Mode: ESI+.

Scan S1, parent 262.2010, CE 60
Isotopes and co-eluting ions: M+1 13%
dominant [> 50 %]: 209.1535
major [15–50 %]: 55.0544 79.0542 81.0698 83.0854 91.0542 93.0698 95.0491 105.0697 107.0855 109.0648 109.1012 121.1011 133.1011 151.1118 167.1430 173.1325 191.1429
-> Ion formula C13H28NO4+; adduct and structure open. Retention time: 257 s.
Assigned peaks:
- 209.1535: C13H21O2+ (loss of 2 H2O + NH3)
- 191.1429: C13H19O+ (loss of H9NO3)
- 173.1325: C13H17+ (loss of H11NO4)
- 167.1430: C11H19O+ (loss of C2H9NO3)
- 151.1118: C10H15O+
- 133.1011: C10H13+
- 121.1011: C9H13+
- 109.1012: C8H13+
- 109.0648: C7H9O+
- 107.0855: C8H11+
- 105.0697: C8H9+
- 95.0491: C6H7O+
- 93.0698: C7H9+
- 91.0542: C7H7+
- 83.0854: C6H11+
- 81.0698: C6H9+
- 79.0542: C6H7+
- 55.0544: C4H7+

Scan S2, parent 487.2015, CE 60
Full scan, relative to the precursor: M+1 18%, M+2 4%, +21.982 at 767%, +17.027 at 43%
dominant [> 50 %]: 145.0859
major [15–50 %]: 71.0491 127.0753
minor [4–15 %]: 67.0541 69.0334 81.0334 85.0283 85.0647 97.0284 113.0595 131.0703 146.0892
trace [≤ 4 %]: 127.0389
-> C19H35O14+; most likely C19H34O14 as [M+H]+. No structure assigned. Retention time: 256 s.
Assigned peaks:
- 145.0859: C7H13O3+
- 131.0703: C6H11O3+
- 127.0753: C7H11O2+
- 113.0595: C6H9O2+
- 97.0284: C5H5O2+
- 85.0647: C5H9O+
- 85.0283: C4H5O2+
- 81.0334: C5H5O+
- 71.0491: C4H7O+
- 69.0334: C4H5O+
- 67.0541: C5H7+

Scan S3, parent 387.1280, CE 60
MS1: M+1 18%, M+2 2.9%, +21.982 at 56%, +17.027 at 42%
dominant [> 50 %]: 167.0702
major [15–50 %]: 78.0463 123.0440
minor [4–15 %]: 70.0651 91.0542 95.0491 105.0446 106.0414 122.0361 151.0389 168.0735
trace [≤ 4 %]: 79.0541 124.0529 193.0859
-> Ion formula C17H23O10+; adduct and structure open. Retention time: 258 s.
Assigned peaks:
- 167.0702: C9H11O3+
- 151.0389: C8H7O3+
- 123.0440: C7H7O2+
- 95.0491: C6H7O+
- 91.0542: C7H7+
- 78.0463: C6H6+•

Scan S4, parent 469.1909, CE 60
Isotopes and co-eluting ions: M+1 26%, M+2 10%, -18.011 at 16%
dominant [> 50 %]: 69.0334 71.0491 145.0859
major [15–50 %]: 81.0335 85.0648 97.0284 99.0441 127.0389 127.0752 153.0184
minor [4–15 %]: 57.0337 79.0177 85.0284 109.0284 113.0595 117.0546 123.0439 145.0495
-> Ion formula C19H33O13+; adduct and structure open. Another ion of the same compound would help confirm this. Retention time: 258 s.
Assigned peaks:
- 153.0184: C7H5O4+
- 145.0859: C7H13O3+
- 145.0495: C6H9O4+
- 127.0752: C7H11O2+
- 127.0389: C6H7O3+
- 123.0439: C7H7O2+
- 117.0546: C5H9O3+
- 113.0595: C6H9O2+
- 109.0284: C6H5O2+
- 99.0441: C5H7O2+
- 97.0284: C5H5O2+
- 85.0648: C5H9O+
- 85.0284: C4H5O2+
- 81.0335: C5H5O+
- 79.0177: C5H3O+
- 71.0491: C4H7O+
- 69.0334: C4H5O+
- 57.0337: C3H5O+

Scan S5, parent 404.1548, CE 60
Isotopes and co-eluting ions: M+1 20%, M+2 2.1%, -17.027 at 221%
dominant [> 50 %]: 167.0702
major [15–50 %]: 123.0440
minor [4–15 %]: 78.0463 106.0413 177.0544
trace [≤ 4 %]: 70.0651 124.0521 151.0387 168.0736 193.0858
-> Ion formula C17H26NO10+; adduct and structure open. Another ion of the same compound would help confirm this. Retention time: 259 s.
Assigned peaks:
- 177.0544: C10H9O3+
- 167.0702: C9H11O3+
- 123.0440: C7H7O2+
- 78.0463: C6H6+•

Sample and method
Organism or sample type: Quercus ilex
MS platform: Thermo Q Exactive Orbitrap
This injection: time: day 12; material: leaf; treatment: combined stress (P. cinnamomi inoculation plus drought); method: positive mode; chromatography: Reversed phase; ACQUITY UPLC BEH C18 (100 x 2.1mm,1.7um)
Data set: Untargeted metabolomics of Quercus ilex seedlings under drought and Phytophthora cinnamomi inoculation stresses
